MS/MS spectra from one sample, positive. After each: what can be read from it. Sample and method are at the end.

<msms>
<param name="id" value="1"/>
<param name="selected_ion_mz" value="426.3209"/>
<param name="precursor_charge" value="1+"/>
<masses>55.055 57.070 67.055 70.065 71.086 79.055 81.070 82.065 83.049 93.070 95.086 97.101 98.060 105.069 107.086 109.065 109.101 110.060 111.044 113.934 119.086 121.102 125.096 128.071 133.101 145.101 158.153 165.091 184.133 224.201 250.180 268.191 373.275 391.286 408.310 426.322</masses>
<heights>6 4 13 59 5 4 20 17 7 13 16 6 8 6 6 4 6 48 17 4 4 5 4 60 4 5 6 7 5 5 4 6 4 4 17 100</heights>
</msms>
Ion formula C24H44NO5+; adduct and structure open. Estimated probability 0.96. Eluted at 6.0 min.
Peak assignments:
  55.055 C4H7+
  57.070 C4H9+
  67.055 C5H7+
  70.065 C4H8N+
  71.086 C5H11+
  79.055 C6H7+
  81.070 C6H9+
  82.065 C5H8N+
  83.049 C5H7O+
  93.070 C7H9+
  95.086 C7H11+
  97.101 C7H13+
  98.060 C5H8NO+
  105.069 C8H9+
  107.086 C8H11+
  109.065 C7H9O+
  109.101 C8H13+
  110.060 C6H8NO+
  111.044 C6H7O2+
  119.086 C9H11+
  121.102 C9H13+
  125.096 C8H13O+
  128.071 C6H10NO2+
  133.101 C10H13+
  145.101 C11H13+
  158.153 C9H20NO+
  165.091 C10H13O2+
  184.133 C10H18NO2+
  224.201 C14H26NO+
  250.180 C15H24NO2+
  268.191 C15H26NO3+
  373.275 C24H37O3+ loss of 2 H2O + NH3
  408.310 C24H42NO4+ loss of H2O
  426.322 C24H44NO5+ (precursor)

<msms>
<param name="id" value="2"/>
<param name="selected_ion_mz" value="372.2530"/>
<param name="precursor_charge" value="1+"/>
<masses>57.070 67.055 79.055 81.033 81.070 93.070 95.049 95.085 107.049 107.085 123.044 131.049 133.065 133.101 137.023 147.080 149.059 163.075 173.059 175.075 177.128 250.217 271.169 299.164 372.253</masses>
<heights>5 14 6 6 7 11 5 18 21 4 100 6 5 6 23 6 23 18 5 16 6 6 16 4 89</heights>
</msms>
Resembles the [M+H]+ spectrum of guineensine (CC(C)CNC(=O)C=CC=CCCCCCCC=Cc1ccc2c(c1)OCO2, m/z 384.2533); the precursor differs by -C. (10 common, 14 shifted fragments) Formula C23H33NO3, [M+H]+. Treat the relationship as a lead only. Eluted at 6.1 min.
Peak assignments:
  57.070 C4H9+
  67.055 C5H7+
  79.055 C6H7+
  81.033 C5H5O+
  81.070 C6H9+
  93.070 C7H9+
  95.049 C6H7O+
  95.085 C7H11+
  107.049 C7H7O+
  123.044 C7H7O2+
  131.049 C9H7O+
  133.065 C9H9O+
  149.059 C9H9O2+
  163.075 C10H11O2+
  175.075 C11H11O2+
  271.169 C18H23O2+
  299.164 C19H23O3+ loss of C4H11N
  372.253 C23H34NO3+ (precursor)

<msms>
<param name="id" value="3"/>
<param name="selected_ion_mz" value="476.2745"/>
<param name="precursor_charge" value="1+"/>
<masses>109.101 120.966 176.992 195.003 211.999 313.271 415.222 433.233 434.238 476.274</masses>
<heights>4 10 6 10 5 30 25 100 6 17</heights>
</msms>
[M+Na]+ of LPE 16:0, C21H44NO7P; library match, given at the level the spectrum supports. Eluted at 6.1 min.
Peak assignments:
  176.992 C3H7NaO5P+
  195.003 C3H9NaO6P+
  415.222 C19H37NaO6P+ loss of C2H7NO
  433.233 C19H39NaO7P+ loss of C2H5N
  476.274 C21H44NNaO7P+ (precursor)

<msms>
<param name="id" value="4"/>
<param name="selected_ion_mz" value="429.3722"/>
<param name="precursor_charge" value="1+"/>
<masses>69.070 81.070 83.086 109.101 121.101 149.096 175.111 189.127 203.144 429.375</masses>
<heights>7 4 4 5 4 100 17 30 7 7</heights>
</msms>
Ion formula C29H49O2+; adduct and structure open. Estimated probability 1.00. Eluted at 6.3 min.
Peak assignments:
  69.070 C5H9+
  81.070 C6H9+
  83.086 C6H11+
  109.101 C8H13+
  121.101 C9H13+
  149.096 C10H13O+
  175.111 C12H15O+
  189.127 C13H17O+
  203.144 C14H19O+
  429.375 C29H49O2+ (precursor)

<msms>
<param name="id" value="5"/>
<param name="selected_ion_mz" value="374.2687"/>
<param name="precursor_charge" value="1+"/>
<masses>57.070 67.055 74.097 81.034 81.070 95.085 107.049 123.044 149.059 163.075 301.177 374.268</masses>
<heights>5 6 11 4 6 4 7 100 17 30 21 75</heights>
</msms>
Ion C23H36NO3+, likely [M+H]+ of C23H35NO3; structure open. Likely class: Phenols. Estimated probability 0.95. Eluted at 6.3 min.
Structure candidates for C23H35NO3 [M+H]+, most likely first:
  CC(C)CNC(=O)C=CC=CCCCCCCCCc1ccc(O)c(O)c1 (in silico), p=0.20
  none of these, p=0.80
Peak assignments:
  57.070 C4H9+
  67.055 C5H7+
  74.097 C4H12N+
  81.034 C5H5O+
  81.070 C6H9+
  95.085 C7H11+
  107.049 C7H7O+
  123.044 C7H7O2+
  149.059 C9H9O2+
  163.075 C10H11O2+
  374.268 C23H36NO3+ (precursor)

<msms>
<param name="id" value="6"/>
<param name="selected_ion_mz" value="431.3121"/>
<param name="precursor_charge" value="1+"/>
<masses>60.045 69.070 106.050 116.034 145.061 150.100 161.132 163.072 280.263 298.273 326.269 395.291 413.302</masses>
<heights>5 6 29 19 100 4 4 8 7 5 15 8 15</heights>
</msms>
Ion C22H43N2O6+, likely [M+H]+ of C22H42N2O6; structure open. Estimated probability 0.96. Eluted at 6.3 min.
Structure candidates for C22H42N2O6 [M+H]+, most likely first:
  N-3-hydroxy-13-methyl-hexadecanoyl glycyl-serine, CC(C)CCCCCCCCCCCC(O)CC(=O)NCC(=O)NC(CO)C(=O)O, p=0.30
  CCCCCCCCCCCCCCC(O)CC(=O)NCC(=O)NC(CO)C(=O)O (in silico), p=0.03
  CCCC(C)CCCCCCCCCC(O)CC(=O)NCC(=O)NC(CO)C(=O)O, p=0.03
  none of these, p=0.64
Peak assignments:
  60.045 C2H6NO+
  69.070 C5H9+
  106.050 C3H8NO3+
  116.034 C4H6NO3+
  145.061 C5H9N2O3+
  161.132 C12H17+
  163.072 C5H11N2O4+
  280.263 C18H34NO+
  298.273 C18H36NO2+
  326.269 C19H36NO3+
  395.291 C22H39N2O4+ loss of 2 H2O
  413.302 C22H41N2O5+ loss of H2O

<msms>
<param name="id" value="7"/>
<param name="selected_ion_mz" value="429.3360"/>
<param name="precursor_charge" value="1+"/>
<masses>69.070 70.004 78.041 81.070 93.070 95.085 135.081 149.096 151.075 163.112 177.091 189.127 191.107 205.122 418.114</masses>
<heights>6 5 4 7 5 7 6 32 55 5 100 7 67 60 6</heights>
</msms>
Ion formula C28H45O3+; adduct and structure open. Estimated probability 0.99. Eluted at 6.3 min.
Peak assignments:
  69.070 C5H9+
  81.070 C6H9+
  93.070 C7H9+
  95.085 C7H11+
  149.096 C10H13O+
  151.075 C9H11O2+
  163.112 C11H15O+
  177.091 C11H13O2+
  189.127 C13H17O+
  191.107 C12H15O2+
  205.122 C13H17O2+

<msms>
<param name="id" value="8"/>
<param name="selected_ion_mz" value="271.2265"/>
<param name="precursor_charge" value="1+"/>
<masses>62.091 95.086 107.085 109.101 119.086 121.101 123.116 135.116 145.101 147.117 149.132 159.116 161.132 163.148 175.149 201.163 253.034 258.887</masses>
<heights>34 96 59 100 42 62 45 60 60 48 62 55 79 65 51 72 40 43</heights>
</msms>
Ion formula C16H31O3+; adduct and structure open. Estimated probability 0.98. Eluted at 6.4 min.
Peak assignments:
  95.086 C7H11+
  107.085 C8H11+
  109.101 C8H13+
  119.086 C9H11+
  121.101 C9H13+
  123.116 C9H15+
  145.101 C11H13+
  147.117 C11H15+
  149.132 C11H17+
  175.149 C13H19+ loss of C3H12O3
  201.163 C15H21+ loss of CH10O3

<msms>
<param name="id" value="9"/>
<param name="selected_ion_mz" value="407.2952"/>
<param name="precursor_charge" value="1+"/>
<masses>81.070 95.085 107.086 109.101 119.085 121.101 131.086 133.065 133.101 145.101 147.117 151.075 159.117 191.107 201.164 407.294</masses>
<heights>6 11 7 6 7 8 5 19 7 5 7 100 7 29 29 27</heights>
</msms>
Level 4: C28H38O2 | [M+H]+. Eluted at 6.4 min.
Peak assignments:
  81.070 C6H9+
  95.085 C7H11+
  107.086 C8H11+
  109.101 C8H13+
  119.085 C9H11+
  121.101 C9H13+
  131.086 C10H11+
  133.065 C9H9O+
  133.101 C10H13+
  145.101 C11H13+
  147.117 C11H15+
  151.075 C9H11O2+
  159.117 C12H15+
  191.107 C12H15O2+
  201.164 C15H21+
  407.294 C28H39O2+ (precursor)

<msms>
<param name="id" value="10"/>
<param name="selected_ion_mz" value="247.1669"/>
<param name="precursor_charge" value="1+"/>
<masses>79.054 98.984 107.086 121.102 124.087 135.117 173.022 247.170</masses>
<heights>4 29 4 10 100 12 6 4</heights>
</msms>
Ion formula C12H19N6+; adduct and structure open. Estimated probability 0.98. Eluted at 6.4 min.
Peak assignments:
  79.054 C6H7+
  107.086 C8H11+
  124.087 C6H10N3+

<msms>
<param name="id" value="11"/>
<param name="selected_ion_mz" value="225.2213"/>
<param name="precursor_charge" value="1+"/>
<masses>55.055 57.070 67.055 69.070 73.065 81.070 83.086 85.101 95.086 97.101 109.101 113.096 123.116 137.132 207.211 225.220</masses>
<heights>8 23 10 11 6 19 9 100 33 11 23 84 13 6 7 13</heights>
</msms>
Ion formula C15H29O+; adduct and structure open. Estimated probability 0.99. Eluted at 6.4 min.
Peak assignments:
  55.055 C4H7+
  57.070 C4H9+
  67.055 C5H7+
  69.070 C5H9+
  73.065 C4H9O+
  81.070 C6H9+
  83.086 C6H11+
  85.101 C6H13+
  95.086 C7H11+
  97.101 C7H13+
  109.101 C8H13+
  113.096 C7H13O+
  123.116 C9H15+
  137.132 C10H17+ loss of C5H12O
  207.211 C15H27+ loss of H2O
  225.220 C15H29O+ (precursor)

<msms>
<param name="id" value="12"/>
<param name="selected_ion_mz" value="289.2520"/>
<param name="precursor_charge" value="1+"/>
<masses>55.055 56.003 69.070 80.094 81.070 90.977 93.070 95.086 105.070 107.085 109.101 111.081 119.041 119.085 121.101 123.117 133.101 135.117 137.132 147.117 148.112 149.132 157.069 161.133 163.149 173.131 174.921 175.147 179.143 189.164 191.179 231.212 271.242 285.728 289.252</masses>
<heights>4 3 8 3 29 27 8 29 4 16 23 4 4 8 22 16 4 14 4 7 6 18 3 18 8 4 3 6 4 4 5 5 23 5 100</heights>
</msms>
Ion formula C20H33O+; adduct and structure open. Estimated probability 1.00. Eluted at 6.4 min.
Peak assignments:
  55.055 C4H7+
  69.070 C5H9+
  81.070 C6H9+
  93.070 C7H9+
  95.086 C7H11+
  105.070 C8H9+
  107.085 C8H11+
  109.101 C8H13+
  111.081 C7H11O+
  119.085 C9H11+
  121.101 C9H13+
  123.117 C9H15+
  133.101 C10H13+
  135.117 C10H15+
  137.132 C10H17+
  147.117 C11H15+
  149.132 C11H17+
  161.133 C12H17+
  163.149 C12H19+
  175.147 C13H19+
  179.143 C12H19O+
  189.164 C14H21+
  191.179 C14H23+ loss of C6H10O
  231.212 C17H27+ loss of C3H6O
  271.242 C20H31+ loss of H2O
  289.252 C20H33O+ (precursor)

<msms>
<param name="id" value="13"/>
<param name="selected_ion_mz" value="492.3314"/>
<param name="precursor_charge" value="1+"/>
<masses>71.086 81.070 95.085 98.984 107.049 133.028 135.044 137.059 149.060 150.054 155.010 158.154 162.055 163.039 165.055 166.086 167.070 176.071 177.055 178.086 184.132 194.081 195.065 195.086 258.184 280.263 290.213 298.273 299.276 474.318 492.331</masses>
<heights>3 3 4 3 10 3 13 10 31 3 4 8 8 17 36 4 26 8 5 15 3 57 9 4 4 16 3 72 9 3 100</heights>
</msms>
Ion formula probably C28H46NO6+. Estimated probability 0.76. Eluted at 6.4 min.
Peak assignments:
  71.086 C5H11+
  81.070 C6H9+
  95.085 C7H11+
  107.049 C7H7O+
  133.028 C8H5O2+
  135.044 C8H7O2+
  137.059 C8H9O2+
  149.060 C9H9O2+
  150.054 C8H8NO2+
  158.154 C9H20NO+
  162.055 C9H8NO2+
  163.039 C9H7O3+
  165.055 C9H9O3+
  166.086 C9H12NO2+
  167.070 C9H11O3+
  176.071 C10H10NO2+
  177.055 C10H9O3+
  178.086 C10H12NO2+
  184.132 C10H18NO2+
  194.081 C10H12NO3+
  195.065 C10H11O4+
  258.184 C17H24NO+
  280.263 C18H34NO+
  298.273 C18H36NO2+
  492.331 C28H46NO6+ (precursor)

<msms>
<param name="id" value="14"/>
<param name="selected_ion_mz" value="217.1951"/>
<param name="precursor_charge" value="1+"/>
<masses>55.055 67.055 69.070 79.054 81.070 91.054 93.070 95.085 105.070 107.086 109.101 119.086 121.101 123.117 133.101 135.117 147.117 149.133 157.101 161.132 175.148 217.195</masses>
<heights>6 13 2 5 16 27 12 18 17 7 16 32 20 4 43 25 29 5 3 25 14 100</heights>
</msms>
Ion formula C16H25+; adduct and structure open. Estimated probability 0.99. Eluted at 6.4 min.
Peak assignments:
  55.055 C4H7+
  67.055 C5H7+
  69.070 C5H9+
  79.054 C6H7+
  81.070 C6H9+
  91.054 C7H7+
  93.070 C7H9+
  95.085 C7H11+
  105.070 C8H9+
  107.086 C8H11+
  109.101 C8H13+
  119.086 C9H11+ loss of C7H14
  121.101 C9H13+ loss of C7H12
  123.117 C9H15+ loss of C7H10
  133.101 C10H13+ loss of C6H12
  135.117 C10H15+ loss of C6H10
  147.117 C11H15+ loss of C5H10
  149.133 C11H17+ loss of C5H8
  161.132 C12H17+ loss of C4H8
  175.148 C13H19+ loss of C3H6
  217.195 C16H25+ (precursor)

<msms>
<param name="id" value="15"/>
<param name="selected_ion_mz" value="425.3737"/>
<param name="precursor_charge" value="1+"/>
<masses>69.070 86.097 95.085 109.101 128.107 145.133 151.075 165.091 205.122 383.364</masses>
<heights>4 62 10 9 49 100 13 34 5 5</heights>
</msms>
Ion C25H49N2O3+, likely [M+H]+ of C25H48N2O3; structure open. Estimated probability 0.95. Eluted at 6.5 min.
Peak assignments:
  69.070 C5H9+
  86.097 C5H12N+
  95.085 C7H11+
  109.101 C8H13+
  128.107 C7H14NO+
  145.133 C7H17N2O+
  151.075 C9H11O2+
  165.091 C10H13O2+
  205.122 C13H17O2+
  383.364 C23H47N2O2+ loss of C2H2O

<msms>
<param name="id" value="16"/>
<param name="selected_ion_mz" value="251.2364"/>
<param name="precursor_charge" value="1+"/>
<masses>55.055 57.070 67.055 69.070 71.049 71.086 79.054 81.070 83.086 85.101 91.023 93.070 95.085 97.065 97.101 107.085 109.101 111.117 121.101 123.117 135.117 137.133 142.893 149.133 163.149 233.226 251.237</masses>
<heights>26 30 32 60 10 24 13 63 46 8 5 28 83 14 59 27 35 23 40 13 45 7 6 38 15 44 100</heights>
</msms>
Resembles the [M+H-H2O]+ spectrum of FA 18:1 (m/z 265.2526); the precursor differs by -CH2. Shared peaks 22, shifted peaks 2. Ion formula C17H31O+. Eluted at 6.6 min.
Peak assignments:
  55.055 C4H7+
  57.070 C4H9+
  67.055 C5H7+
  69.070 C5H9+
  71.049 C4H7O+
  71.086 C5H11+
  79.054 C6H7+
  81.070 C6H9+
  83.086 C6H11+
  85.101 C6H13+
  93.070 C7H9+
  95.085 C7H11+
  97.065 C6H9O+
  97.101 C7H13+
  107.085 C8H11+
  109.101 C8H13+
  111.117 C8H15+
  121.101 C9H13+
  123.117 C9H15+
  135.117 C10H15+
  137.133 C10H17+
  149.133 C11H17+
  163.149 C12H19+ loss of C5H12O
  233.226 C17H29+ loss of H2O
  251.237 C17H31O+ (precursor)

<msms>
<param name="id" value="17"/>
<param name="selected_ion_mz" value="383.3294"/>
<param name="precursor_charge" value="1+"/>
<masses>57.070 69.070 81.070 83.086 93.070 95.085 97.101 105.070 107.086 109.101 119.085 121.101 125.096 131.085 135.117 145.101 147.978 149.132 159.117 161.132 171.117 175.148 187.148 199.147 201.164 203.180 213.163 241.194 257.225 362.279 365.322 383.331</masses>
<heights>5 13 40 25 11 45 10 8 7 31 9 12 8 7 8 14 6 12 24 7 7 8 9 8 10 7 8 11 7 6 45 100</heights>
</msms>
Ion formula C27H43O+; adduct and structure open. Likely class: Steroids and steroid derivatives. Estimated probability 0.97. Eluted at 6.6 min.
Structure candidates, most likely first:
  24-Dehydroprevitamin D3, CC(C)=CCCC(C)C1CCC2C(C=CC3=C(C)CCC(O)C3)=CCCC21C as [M+H]+, p=0.05
  cholest-5-ene-3beta,7alpha,26-triol, CC(CO)CCCC(C)C1CCC2C3C(O)C=C4CC(O)CCC4(C)C3CCC12C as [M+H-2H2O]+, p=0.04
  7alpha,25-dihydroxycholesterol, CC(CCCC(C)(C)O)C1CCC2C3C(O)C=C4CC(O)CCC4(C)C3CCC12C as [M+H-2H2O]+, p=0.03
  3beta-hydroxy-5-cholesten-26-al, CC(C=O)CCCC(C)C1CCC2C3CC=C4CC(O)CCC4(C)C3CCC12C as [M+H-H2O]+, p=0.03
  none of these, p=0.85
Peak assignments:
  57.070 C4H9+
  69.070 C5H9+
  81.070 C6H9+
  83.086 C6H11+
  93.070 C7H9+
  95.085 C7H11+
  97.101 C7H13+
  105.070 C8H9+
  107.086 C8H11+
  109.101 C8H13+
  119.085 C9H11+
  121.101 C9H13+
  125.096 C8H13O+
  131.085 C10H11+
  135.117 C10H15+
  145.101 C11H13+
  149.132 C11H17+
  159.117 C12H15+
  161.132 C12H17+
  171.117 C13H15+
  175.148 C13H19+
  187.148 C14H19+
  201.164 C15H21+
  203.180 C15H23+
  213.163 C16H21+
  241.194 C18H25+
  383.331 C27H43O+ (precursor)

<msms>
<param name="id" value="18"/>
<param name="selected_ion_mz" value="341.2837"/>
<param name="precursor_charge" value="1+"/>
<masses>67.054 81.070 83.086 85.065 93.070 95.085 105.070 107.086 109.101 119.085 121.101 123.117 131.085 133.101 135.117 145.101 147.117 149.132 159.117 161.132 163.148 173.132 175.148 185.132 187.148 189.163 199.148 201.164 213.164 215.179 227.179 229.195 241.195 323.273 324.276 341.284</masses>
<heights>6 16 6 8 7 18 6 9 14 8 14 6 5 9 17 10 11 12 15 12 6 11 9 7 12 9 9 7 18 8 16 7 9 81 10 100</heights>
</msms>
Ion formula C24H37O+; adduct and structure open. Estimated probability 1.00. Eluted at 6.7 min.
Structure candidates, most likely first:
  CC(CCC=O)C1CCC2C3CCC4CC(O)CCC4(C)C3=CCC12C as [M+H-H2O]+, p=0.04
  CC(=O)CCCC1CCC2C3CC=C4CC(O)CCC4(C)C3CCC12C as [M+H-H2O]+, p=0.03
  Lithocholic acid, CC(CCC(=O)O)C1CCC2C3CCC4CC(O)CCC4(C)C3CCC12C as [M+H-2H2O]+, p=0.03
  none of these, p=0.90
Peak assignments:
  67.054 C5H7+
  81.070 C6H9+
  83.086 C6H11+
  85.065 C5H9O+
  93.070 C7H9+
  95.085 C7H11+
  105.070 C8H9+
  107.086 C8H11+
  109.101 C8H13+
  119.085 C9H11+
  121.101 C9H13+
  123.117 C9H15+
  131.085 C10H11+
  133.101 C10H13+
  135.117 C10H15+
  145.101 C11H13+
  147.117 C11H15+
  149.132 C11H17+
  159.117 C12H15+
  161.132 C12H17+
  163.148 C12H19+
  173.132 C13H17+
  175.148 C13H19+
  185.132 C14H17+
  187.148 C14H19+
  189.163 C14H21+
  199.148 C15H19+
  201.164 C15H21+
  213.164 C16H21+
  215.179 C16H23+
  227.179 C17H23+
  229.195 C17H25+
  241.195 C18H25+
  323.273 C24H35+ loss of H2O
  341.284 C24H37O+ (precursor)

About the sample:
Species: Homo sapiens
MS platform: Q Exactive
This injection: time: visit 1; extract: ethanol-water (9:1); method: C18 reverse phase, positive mode, Q Exactive; treatment: sleep restriction/sleep loss; material: stool
Data set: ONR Primary - Stool
Repository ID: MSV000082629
